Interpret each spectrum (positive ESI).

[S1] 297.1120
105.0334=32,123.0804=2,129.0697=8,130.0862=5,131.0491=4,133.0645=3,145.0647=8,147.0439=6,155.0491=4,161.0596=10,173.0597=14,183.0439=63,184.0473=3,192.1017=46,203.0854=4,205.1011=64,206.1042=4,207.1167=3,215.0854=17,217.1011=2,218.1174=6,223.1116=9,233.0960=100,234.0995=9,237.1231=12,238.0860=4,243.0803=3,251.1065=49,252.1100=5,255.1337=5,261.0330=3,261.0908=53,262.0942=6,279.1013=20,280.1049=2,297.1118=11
Ion formula C18H17O4+; adduct and structure open. Confidence 1.00. Retention 199 s.
Peaks:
m/z 105.0334 C7H5O+
m/z 129.0697 C10H9+
m/z 131.0491 C9H7O+
m/z 145.0647 C10H9O+
m/z 147.0439 C9H7O2+
m/z 161.0596 C10H9O2+
m/z 173.0597 C11H9O2+
m/z 183.0439 C12H7O2+
m/z 205.1011 C16H13+ loss of C2H4O4
m/z 215.0854 C17H11+ loss of CH6O4
m/z 223.1116 C16H15O+ loss of C2H2O3
m/z 233.0960 C17H13O+ loss of CH2O2 + H2O
m/z 251.1065 C17H15O2+ loss of CH2O2
m/z 261.0908 C18H13O2+ loss of 2 H2O
m/z 279.1013 C18H15O3+ loss of H2O
m/z 297.1118 C18H17O4+ (precursor)

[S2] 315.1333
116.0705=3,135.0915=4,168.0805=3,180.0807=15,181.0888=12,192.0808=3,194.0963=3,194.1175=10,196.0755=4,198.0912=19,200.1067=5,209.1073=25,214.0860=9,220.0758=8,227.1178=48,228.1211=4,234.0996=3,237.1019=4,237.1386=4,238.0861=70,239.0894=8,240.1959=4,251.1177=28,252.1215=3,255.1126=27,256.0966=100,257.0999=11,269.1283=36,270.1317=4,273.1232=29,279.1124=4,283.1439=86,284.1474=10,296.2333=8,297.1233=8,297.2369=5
Likely formula C17H18N2O4 ([M+H]+, ion C17H19N2O4+). Confidence 0.81. Retention 201 s.
Peaks:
m/z 180.0807 C13H10N+
m/z 181.0888 C13H11N+•
m/z 194.1175 C11H16NO2+
m/z 198.0912 C13H12NO+
m/z 200.1067 C13H14NO+
m/z 209.1073 C14H13N2+
m/z 214.0860 C13H12NO2+
m/z 220.0758 C15H10NO+ loss of C2H9NO3
m/z 227.1178 C14H15N2O+ loss of C3H4O3
m/z 237.1019 C15H13N2O+ loss of C2H6O3
m/z 238.0861 C15H12NO2+ loss of C2H7NO2
m/z 251.1177 C16H15N2O+ loss of CH2O2 + H2O
m/z 255.1126 C15H15N2O2+ loss of C2H4O2
m/z 256.0966 C15H14NO3+ loss of C2H5NO
m/z 269.1283 C16H17N2O2+ loss of CH2O2
m/z 273.1232 C15H17N2O3+ loss of C2H2O
m/z 297.1233 C17H17N2O3+ loss of H2O

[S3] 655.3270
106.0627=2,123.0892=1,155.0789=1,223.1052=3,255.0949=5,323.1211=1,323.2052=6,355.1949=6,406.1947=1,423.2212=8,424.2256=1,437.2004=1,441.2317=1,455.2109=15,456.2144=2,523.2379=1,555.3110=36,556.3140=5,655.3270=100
Likely formula C27H48N6O11 ([M+Na]+, ion C27H48N6NaO11+). Confidence 0.99. Retention 202 s.
Peaks:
m/z 106.0627 C5H9NNa+
m/z 223.1052 C9H16N2NaO3+
m/z 255.0949 C9H16N2NaO5+
m/z 455.2109 C18H32N4NaO8+
m/z 555.3110 C23H44N6NaO8+
m/z 655.3270 C27H48N6NaO11+ (precursor)

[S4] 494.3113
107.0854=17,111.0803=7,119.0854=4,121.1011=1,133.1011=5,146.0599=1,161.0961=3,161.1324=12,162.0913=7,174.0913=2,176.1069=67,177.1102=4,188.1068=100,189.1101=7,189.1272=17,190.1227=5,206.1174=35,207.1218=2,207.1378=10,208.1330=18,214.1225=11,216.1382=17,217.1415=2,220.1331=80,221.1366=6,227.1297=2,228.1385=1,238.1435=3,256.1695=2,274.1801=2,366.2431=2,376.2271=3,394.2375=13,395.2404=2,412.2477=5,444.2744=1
Likely formula C27H43NO7 ([M+H]+, ion C27H44NO7+). Confidence 0.94. Retention 205 s.
Peaks:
m/z 107.0854 C8H11+
m/z 111.0803 C7H11O+
m/z 133.1011 C10H13+
m/z 161.1324 C12H17+
m/z 162.0913 C10H12NO+
m/z 176.1069 C11H14NO+
m/z 188.1068 C12H14NO+
m/z 189.1272 C13H17O+
m/z 190.1227 C12H16NO+
m/z 206.1174 C12H16NO2+
m/z 207.1378 C13H19O2+
m/z 208.1330 C12H18NO2+
m/z 214.1225 C14H16NO+
m/z 216.1382 C14H18NO+
m/z 220.1331 C13H18NO2+
m/z 394.2375 C25H32NO3+
m/z 412.2477 C25H34NO4+ loss of C2H10O3

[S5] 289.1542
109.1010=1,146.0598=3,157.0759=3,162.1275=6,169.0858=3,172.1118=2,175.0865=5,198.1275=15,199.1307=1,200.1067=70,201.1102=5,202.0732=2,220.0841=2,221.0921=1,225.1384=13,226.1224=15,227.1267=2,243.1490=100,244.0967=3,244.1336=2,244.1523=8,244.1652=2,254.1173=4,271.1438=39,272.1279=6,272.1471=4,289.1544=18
Likely formula C16H20N2O3 ([M+H]+, ion C16H21N2O3+). Confidence 0.97. Retention 210 s.
Chance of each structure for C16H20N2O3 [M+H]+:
CC(C)=CCc1cc(O)c2c(CC(N)C(=O)O)c[nH]c2c1 (0.06)
C=CC(C)(C)C1(CC(N)C(=O)O)C(=O)Nc2ccccc21 (in silico) (0.05)
none of these (0.89)
Peaks:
m/z 162.1275 C11H16N+
m/z 175.0865 C10H11N2O+
m/z 198.1275 C14H16N+ loss of C2H5NO3
m/z 200.1067 C13H14NO+ loss of C3H7NO2
m/z 225.1384 C15H17N2+ loss of CH2O2 + H2O
m/z 226.1224 C15H16NO+ loss of CH5NO2
m/z 243.1490 C15H19N2O+ loss of CH2O2
m/z 271.1438 C16H19N2O2+ loss of H2O
m/z 272.1279 C16H18NO3+ loss of NH3
m/z 289.1544 C16H21N2O3+ (precursor)

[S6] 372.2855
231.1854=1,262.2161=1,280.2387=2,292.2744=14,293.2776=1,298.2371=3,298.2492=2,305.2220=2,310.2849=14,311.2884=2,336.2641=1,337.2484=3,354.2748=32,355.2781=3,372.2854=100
Likely formula C19H37N3O4 ([M+H]+, ion C19H38N3O4+). Confidence 0.86. Retention 210 s.
Peaks:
m/z 280.2387 C16H30N3O+ loss of C3H8O3
m/z 292.2744 C18H34N3+ loss of CH4O4
m/z 298.2371 C17H32NO3+ loss of C2H6N2O
m/z 298.2492 C16H32N3O2+ loss of C3H6O2
m/z 305.2220 C18H29N2O2+ loss of CH9NO2
m/z 310.2849 C18H36N3O+ loss of CH2O3
m/z 337.2484 C19H33N2O3+ loss of H2O + NH3
m/z 354.2748 C19H36N3O3+ loss of H2O
m/z 372.2854 C19H38N3O4+ (precursor)

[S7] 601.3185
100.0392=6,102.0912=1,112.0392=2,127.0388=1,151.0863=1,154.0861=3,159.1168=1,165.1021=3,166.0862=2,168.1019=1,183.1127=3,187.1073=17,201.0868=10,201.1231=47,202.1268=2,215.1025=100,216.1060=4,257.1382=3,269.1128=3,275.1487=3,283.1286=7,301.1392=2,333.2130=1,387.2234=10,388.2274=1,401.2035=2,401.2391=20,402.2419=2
Likely formula C26H44N6O10 ([M+H]+, ion C26H45N6O10+). Confidence 0.96. Retention 211 s.
Peaks:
m/z 100.0392 C4H6NO2+
m/z 187.1073 C8H15N2O3+
m/z 201.0868 C8H13N2O4+
m/z 201.1231 C9H17N2O3+
m/z 215.1025 C9H15N2O4+
m/z 283.1286 C13H19N2O5+

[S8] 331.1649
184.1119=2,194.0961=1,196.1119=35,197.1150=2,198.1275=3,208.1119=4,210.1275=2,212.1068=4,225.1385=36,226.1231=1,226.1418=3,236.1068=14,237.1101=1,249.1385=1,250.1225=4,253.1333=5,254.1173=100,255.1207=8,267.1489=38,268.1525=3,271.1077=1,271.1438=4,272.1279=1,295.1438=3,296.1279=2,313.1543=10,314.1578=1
Likely formula C18H22N2O4 ([M+H]+, ion C18H23N2O4+). Confidence 0.99. Retention 212 s.
Peaks:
m/z 196.1119 C14H14N+
m/z 212.1068 C14H14NO+
m/z 225.1385 C15H17N2+
m/z 236.1068 C16H14NO+ loss of C2H9NO3
m/z 250.1225 C17H16NO+ loss of CH7NO3
m/z 253.1333 C16H17N2O+ loss of C2H6O3
m/z 254.1173 C16H16NO2+ loss of C2H7NO2
m/z 267.1489 C17H19N2O+ loss of CH2O2 + H2O
m/z 313.1543 C18H21N2O3+ loss of H2O

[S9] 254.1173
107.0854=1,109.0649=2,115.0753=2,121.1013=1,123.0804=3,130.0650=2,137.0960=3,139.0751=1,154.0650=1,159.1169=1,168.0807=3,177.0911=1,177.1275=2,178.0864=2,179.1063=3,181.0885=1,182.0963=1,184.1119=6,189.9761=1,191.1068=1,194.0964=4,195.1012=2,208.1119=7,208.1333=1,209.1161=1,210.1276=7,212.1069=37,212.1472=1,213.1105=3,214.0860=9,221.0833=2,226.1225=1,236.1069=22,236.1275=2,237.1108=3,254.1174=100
Ion formula C16H16NO2+; adduct and structure open. Confidence 0.99. Retention 213 s.
Peaks:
m/z 109.0649 C7H9O+
m/z 115.0753 C6H11O2+
m/z 123.0804 C8H11O+
m/z 130.0650 C9H8N+
m/z 168.0807 C12H10N+ loss of C4H6O2
m/z 178.0864 C10H12NO2+ loss of C6H4
m/z 182.0963 C13H12N+ loss of C3H4O2
m/z 184.1119 C13H14N+ loss of C3H2O2
m/z 194.0964 C14H12N+ loss of C2H4O2
m/z 208.1119 C15H14N+ loss of CH2O2
m/z 210.1276 C15H16N+ loss of CO2
m/z 212.1069 C14H14NO+ loss of C2H2O
m/z 214.0860 C13H12NO2+ loss of C3H4
m/z 236.1069 C16H14NO+ loss of H2O
m/z 254.1174 C16H16NO2+ (precursor)

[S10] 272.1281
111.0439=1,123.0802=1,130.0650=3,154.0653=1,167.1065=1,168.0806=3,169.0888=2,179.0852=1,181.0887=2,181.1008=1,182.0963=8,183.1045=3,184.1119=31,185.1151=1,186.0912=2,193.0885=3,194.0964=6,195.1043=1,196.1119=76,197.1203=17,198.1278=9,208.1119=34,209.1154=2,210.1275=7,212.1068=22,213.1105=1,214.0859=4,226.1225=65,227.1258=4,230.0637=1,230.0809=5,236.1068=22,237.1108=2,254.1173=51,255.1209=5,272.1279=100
Ion formula C16H18NO3+; adduct and structure open. Confidence 1.00. Retention 213 s.
Peaks:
m/z 168.0806 C12H10N+
m/z 182.0963 C13H12N+ loss of C3H6O3
m/z 184.1119 C13H14N+ loss of C3H4O3
m/z 194.0964 C14H12N+ loss of C2H6O3
m/z 196.1119 C14H14N+ loss of C2H4O3
m/z 197.1203 C14H15N+•
m/z 198.1278 C14H16N+ loss of C2H2O3
m/z 208.1119 C15H14N+ loss of CH2O2 + H2O
m/z 210.1275 C15H16N+ loss of CH2O3
m/z 212.1068 C14H14NO+ loss of C2H4O2
m/z 214.0859 C13H12NO2+ loss of C3H6O
m/z 226.1225 C15H16NO+ loss of CH2O2
m/z 230.0809 C13H12NO3+ loss of C3H6
m/z 236.1068 C16H14NO+ loss of 2 H2O
m/z 254.1173 C16H16NO2+ loss of H2O
m/z 272.1279 C16H18NO3+ (precursor)

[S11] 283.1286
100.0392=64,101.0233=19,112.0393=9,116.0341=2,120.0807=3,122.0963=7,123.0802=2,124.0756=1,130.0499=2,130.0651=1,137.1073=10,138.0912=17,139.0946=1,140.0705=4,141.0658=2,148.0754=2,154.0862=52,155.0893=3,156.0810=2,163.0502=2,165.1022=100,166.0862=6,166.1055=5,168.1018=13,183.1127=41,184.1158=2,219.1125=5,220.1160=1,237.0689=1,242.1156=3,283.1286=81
Ion formula C13H19N2O5+; adduct and structure open. Confidence 0.97. Retention 214 s.
Peaks:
m/z 100.0392 C4H6NO2+
m/z 101.0233 C4H5O3+
m/z 112.0393 C5H6NO2+
m/z 122.0963 C8H12N+
m/z 137.1073 C8H13N2+
m/z 138.0912 C8H12NO+
m/z 140.0705 C7H10NO2+
m/z 154.0862 C8H12NO2+
m/z 165.1022 C9H13N2O+
m/z 166.0862 C9H12NO2+
m/z 168.1018 C9H14NO2+
m/z 183.1127 C9H15N2O2+
m/z 219.1125 C12H15N2O2+ loss of CH2O2 + H2O
m/z 283.1286 C13H19N2O5+ (precursor)

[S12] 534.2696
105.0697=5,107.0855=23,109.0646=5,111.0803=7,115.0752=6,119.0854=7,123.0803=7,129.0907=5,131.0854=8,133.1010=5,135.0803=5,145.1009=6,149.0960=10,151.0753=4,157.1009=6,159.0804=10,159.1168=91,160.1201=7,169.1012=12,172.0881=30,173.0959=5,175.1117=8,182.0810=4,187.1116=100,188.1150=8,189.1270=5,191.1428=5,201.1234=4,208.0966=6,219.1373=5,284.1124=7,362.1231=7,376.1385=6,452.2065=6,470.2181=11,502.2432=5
Ion formula C28H40NO9+; adduct and structure open. Confidence 0.98. Retention 215 s.
Peaks:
m/z 105.0697 C8H9+
m/z 107.0855 C8H11+
m/z 109.0646 C7H9O+
m/z 111.0803 C7H11O+
m/z 115.0752 C6H11O2+
m/z 119.0854 C9H11+
m/z 123.0803 C8H11O+
m/z 129.0907 C7H13O2+
m/z 131.0854 C10H11+
m/z 133.1010 C10H13+
m/z 135.0803 C9H11O+
m/z 145.1009 C11H13+
m/z 149.0960 C10H13O+
m/z 157.1009 C12H13+
m/z 159.0804 C11H11O+
m/z 159.1168 C12H15+
m/z 169.1012 C13H13+
m/z 172.0881 C12H12O+•
m/z 173.0959 C12H13O+
m/z 175.1117 C12H15O+
m/z 182.0810 C9H12NO3+
m/z 187.1116 C13H15O+
m/z 189.1270 C13H17O+
m/z 191.1428 C13H19O+
m/z 208.0966 C11H14NO3+
m/z 219.1373 C14H19O2+
m/z 284.1124 C13H18NO6+
m/z 362.1231 C18H20NO7+
m/z 376.1385 C19H22NO7+
m/z 452.2065 C26H30NO6+ loss of C2H10O3
m/z 470.2181 C26H32NO7+ loss of C2H8O2
m/z 502.2432 C27H36NO8+ loss of CH4O

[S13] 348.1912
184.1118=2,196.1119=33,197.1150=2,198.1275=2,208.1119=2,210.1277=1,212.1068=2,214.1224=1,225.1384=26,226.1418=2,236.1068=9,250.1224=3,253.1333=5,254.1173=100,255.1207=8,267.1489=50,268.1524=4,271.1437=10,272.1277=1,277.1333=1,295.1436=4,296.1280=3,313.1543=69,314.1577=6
Likely formula C18H22N2O4 ([M+NH4]+, ion C18H26N3O4+). Confidence 0.99. Retention 217 s.
Peaks:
m/z 196.1119 C14H14N+
m/z 225.1384 C15H17N2+
m/z 236.1068 C16H14NO+
m/z 253.1333 C16H17N2O+ loss of C2H9NO3
m/z 254.1173 C16H16NO2+ loss of C2H10N2O2
m/z 267.1489 C17H19N2O+ loss of CH7NO3
m/z 271.1437 C16H19N2O2+ loss of C2H7NO2
m/z 295.1436 C18H19N2O2+ loss of 2 H2O + NH3
m/z 313.1543 C18H21N2O3+ loss of H2O + NH3

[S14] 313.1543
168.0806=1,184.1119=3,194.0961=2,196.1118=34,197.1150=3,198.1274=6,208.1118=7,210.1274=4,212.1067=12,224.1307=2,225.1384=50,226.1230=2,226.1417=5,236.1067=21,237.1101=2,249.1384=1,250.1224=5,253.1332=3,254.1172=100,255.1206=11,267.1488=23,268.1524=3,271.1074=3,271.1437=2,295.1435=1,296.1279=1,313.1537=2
Ion formula C18H21N2O3+; adduct and structure open. Confidence 1.00. Retention 218 s.
Peaks:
m/z 196.1118 C14H14N+
m/z 198.1274 C14H16N+
m/z 208.1118 C15H14N+
m/z 212.1067 C14H14NO+
m/z 225.1384 C15H17N2+ loss of C3H4O3
m/z 236.1067 C16H14NO+ loss of C2H7NO2
m/z 250.1224 C17H16NO+ loss of CH5NO2
m/z 254.1172 C16H16NO2+ loss of C2H5NO
m/z 267.1488 C17H19N2O+ loss of CH2O2
m/z 313.1537 C18H21N2O3+ (precursor)

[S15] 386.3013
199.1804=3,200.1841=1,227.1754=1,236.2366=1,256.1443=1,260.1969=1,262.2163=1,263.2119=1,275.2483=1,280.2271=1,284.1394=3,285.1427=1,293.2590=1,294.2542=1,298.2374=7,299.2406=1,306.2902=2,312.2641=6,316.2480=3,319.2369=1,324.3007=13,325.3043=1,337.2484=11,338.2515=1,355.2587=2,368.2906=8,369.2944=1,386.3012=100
Tentative composition C20H40N3O4+. Confidence 0.60. Retention 220 s.
Peaks:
m/z 199.1804 C11H23N2O+
m/z 227.1754 C12H23N2O2+
m/z 236.2366 C16H30N+
m/z 260.1969 C12H26N3O3+
m/z 262.2163 C17H28NO+
m/z 275.2483 C18H31N2+
m/z 280.2271 C17H30NO2+
m/z 293.2590 C18H33N2O+ loss of C2H7NO3
m/z 294.2542 C17H32N3O+ loss of C3H8O3
m/z 298.2374 C17H32NO3+ loss of C3H8N2O
m/z 306.2902 C19H36N3+ loss of CH4O4
m/z 312.2641 C17H34N3O2+ loss of C3H6O2
m/z 316.2480 C17H34NO4+ loss of C3H6N2
m/z 319.2369 C19H31N2O2+ loss of CH9NO2
m/z 324.3007 C19H38N3O+ loss of CH2O3
m/z 337.2484 C19H33N2O3+ loss of CH7NO
m/z 355.2587 C19H35N2O4+ loss of CH5N
m/z 368.2906 C20H38N3O3+ loss of H2O
m/z 386.3012 C20H40N3O4+ (precursor)

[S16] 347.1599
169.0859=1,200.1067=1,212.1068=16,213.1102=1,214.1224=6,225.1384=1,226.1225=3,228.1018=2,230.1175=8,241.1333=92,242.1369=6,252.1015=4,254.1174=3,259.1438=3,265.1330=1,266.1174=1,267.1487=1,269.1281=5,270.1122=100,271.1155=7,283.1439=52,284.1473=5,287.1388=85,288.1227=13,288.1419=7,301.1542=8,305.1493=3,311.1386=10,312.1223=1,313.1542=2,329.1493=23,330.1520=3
Ion formula C18H23N2O5+; adduct and structure open. Confidence 1.00. Retention 222 s.
Peaks:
m/z 212.1068 C14H14NO+
m/z 214.1224 C14H16NO+
m/z 230.1175 C14H16NO2+
m/z 241.1333 C15H17N2O+
m/z 269.1281 C16H17N2O2+ loss of C2H6O3
m/z 270.1122 C16H16NO3+ loss of C2H7NO2
m/z 283.1439 C17H19N2O2+ loss of CH2O2 + H2O
m/z 287.1388 C16H19N2O3+ loss of C2H4O2
m/z 288.1227 C16H18NO4+ loss of C2H5NO
m/z 301.1542 C17H21N2O3+ loss of CH2O2
m/z 311.1386 C18H19N2O3+ loss of 2 H2O
m/z 329.1493 C18H21N2O4+ loss of H2O

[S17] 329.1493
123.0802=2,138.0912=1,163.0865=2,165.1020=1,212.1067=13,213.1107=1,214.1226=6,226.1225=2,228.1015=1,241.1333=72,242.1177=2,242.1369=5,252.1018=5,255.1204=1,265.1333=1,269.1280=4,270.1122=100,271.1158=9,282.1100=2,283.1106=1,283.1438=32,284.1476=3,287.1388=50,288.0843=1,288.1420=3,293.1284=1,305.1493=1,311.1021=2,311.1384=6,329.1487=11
Ion formula C18H21N2O4+; adduct and structure open. Confidence 1.00. Possibly an in-source product of S16. Retention 222 s.
Peaks:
m/z 212.1067 C14H14NO+
m/z 214.1226 C14H16NO+
m/z 241.1333 C15H17N2O+ loss of C3H4O3
m/z 252.1018 C16H14NO2+ loss of C2H7NO2
m/z 269.1280 C16H17N2O2+ loss of C2H4O2
m/z 270.1122 C16H16NO3+ loss of C2H5NO
m/z 283.1438 C17H19N2O2+ loss of CH2O2
m/z 287.1388 C16H19N2O3+ loss of C2H2O
m/z 311.1384 C18H19N2O3+ loss of H2O
m/z 329.1487 C18H21N2O4+ (precursor)

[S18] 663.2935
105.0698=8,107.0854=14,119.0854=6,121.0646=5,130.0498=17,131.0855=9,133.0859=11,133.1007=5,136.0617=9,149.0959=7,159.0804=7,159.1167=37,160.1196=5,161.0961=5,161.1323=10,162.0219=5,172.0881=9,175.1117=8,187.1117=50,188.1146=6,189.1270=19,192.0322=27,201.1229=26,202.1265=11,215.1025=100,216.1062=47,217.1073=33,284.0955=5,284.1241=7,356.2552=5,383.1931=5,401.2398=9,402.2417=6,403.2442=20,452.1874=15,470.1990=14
Level 4: C32H41F3N6O4S | [M+H]+. Retention 223 s.
Peaks:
m/z 105.0698 C8H9+
m/z 107.0854 C8H11+
m/z 119.0854 C9H11+
m/z 121.0646 C8H9O+
m/z 130.0498 C5H8NO3+
m/z 131.0855 C10H11+
m/z 133.1007 C10H13+
m/z 136.0617 C5H6N5+
m/z 149.0959 C10H13O+
m/z 159.1167 C12H15+
m/z 161.0961 C11H13O+
m/z 161.1323 C12H17+
m/z 172.0881 C7H11FN3O+
m/z 175.1117 C12H15O+
m/z 189.1270 C13H17O+
m/z 201.1229 C9H17N2O3+
m/z 470.1990 C24H26F2N5O3+

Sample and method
Species: Streptomyces sp.
Acquired on: Q Exactive
Sample: extract: methanol; material: culture extract; time: 14 days; method: C18 reversed phase, positive mode DDA, Q Exactive; medium: ISP-2 agar
Project: 100 actinobacteria strains in ISP-2 media
